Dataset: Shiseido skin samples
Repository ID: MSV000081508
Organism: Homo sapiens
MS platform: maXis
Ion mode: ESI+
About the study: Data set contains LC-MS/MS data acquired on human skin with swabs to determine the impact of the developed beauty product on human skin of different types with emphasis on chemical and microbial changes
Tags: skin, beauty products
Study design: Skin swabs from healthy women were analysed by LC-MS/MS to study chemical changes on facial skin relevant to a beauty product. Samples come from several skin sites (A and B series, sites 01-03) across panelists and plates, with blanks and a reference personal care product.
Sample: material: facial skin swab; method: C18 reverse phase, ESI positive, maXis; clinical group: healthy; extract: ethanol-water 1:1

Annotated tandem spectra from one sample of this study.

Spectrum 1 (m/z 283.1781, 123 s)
* 89.0606 ... 232 C4H9O2+
* 90.0633 ... 15
* 107.0692 ... 16
* 133.0865 ... 424 C6H13O3+
* 134.0900 ... 35
* 151.0986 ... 20
* 177.1135 ... 205 C8H17O4+
* 195.1255 ... 46
* 239.1481 ... 50 C10H23O6+ loss of C2H4O
* 283.1757 ... 999 precursor
Interpretation: Hexaethylene glycol, OCCOCCOCCOCCOCCOCCO; C12H26O7, [M+H]+. No standard was run. Class: Organooxygen compounds. (p = 0.96).
Candidates for C12H26O7 [M+H]+, with the chance of each: Hexaethylene glycol, OCCOCCOCCOCCOCCOCCO 96%; not listed 4%

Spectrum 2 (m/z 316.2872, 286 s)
* 163.0276 ... 38
* 175.1479 ... 27
* 215.2205 ... 33
* 250.2590 ... 27
* 251.2589 ... 61
* 280.2636 ... 999 C18H34NO+ loss of 2 H2O
* 281.2620 ... 171
* 298.2744 ... 178 C18H36NO2+ loss of H2O
* 304.7996 ... 44
* 316.2884 ... 93 precursor
Interpretation: Ion formula C18H38NO3+; adduct and structure open. (p = 1.00)

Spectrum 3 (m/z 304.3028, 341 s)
* 91.0534 ... 64 C7H7+
* 147.0630 ... 13
* 150.0419 ... 19
* 212.2356 ... 67 C14H30N+ loss of C7H8
* 213.2444 ... 23
* 285.1431 ... 12
* 285.1811 ... 9
* 287.9385 ... 11
* 302.3008 ... 8
* 304.3011 ... 999 precursor
Interpretation: [M]+ of C21H38N: Benzododecinium, CCCCCCCCCCCC[N+](C)(C)Cc1ccccc1, or an isomer much like it. Class: Benzene and substituted derivatives. (p = 0.91).
Candidates for C21H38N [M]+, with the chance of each: Benzododecinium, CCCCCCCCCCCC[N+](C)(C)Cc1ccccc1 91%; not listed 9%

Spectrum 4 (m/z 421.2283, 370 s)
* 222.9744 ... 70
* 303.1758 ... 49
* 323.1881 ... 45 C15H31O5S+ loss of C3H7NaO2
* 341.2667 ... 999 C18H38NaO4+ loss of SO3
* 342.2681 ... 271
* 357.2225 ... 51 C17H34NaO6+ loss of CH4OS
* 370.6857 ... 55
* 401.1631 ... 67
* 419.1831 ... 128
* 419.2753 ... 47
Interpretation: Ion C18H38NaO7S+, likely [M+Na]+ of C18H38O7S; structure open. Class: Organic sulfuric acids and derivatives. (p = 0.95).
Candidates for C18H38O7S [M+Na]+, with the chance of each: 2-[2-(2-dodecoxyethoxy)ethoxy]ethyl hydrogen sulfate, CCCCCCCCCCCCOCCOCCOCCOS(=O)(=O)O 49%; not listed 51%

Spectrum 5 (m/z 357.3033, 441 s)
* 95.0845 ... 92 C7H11+
* 135.1188 ... 103 C10H15+
* 136.1144 ... 84
* 137.1308 ... 79 C10H17+
* 247.2412 ... 123 C18H31+
* 265.2519 ... 999 C18H33O+ loss of C3H8O3
* 266.2546 ... 90
* 283.2688 ... 79
* 339.2885 ... 489 C21H39O3+ loss of H2O
* 357.2986 ... 125 precursor
Interpretation: Level 3: C21H40O4 | [M+H]+ | MG 18:1 or isomer. The chain is known only by its carbons and double bonds. Class: monoacylglycerol.
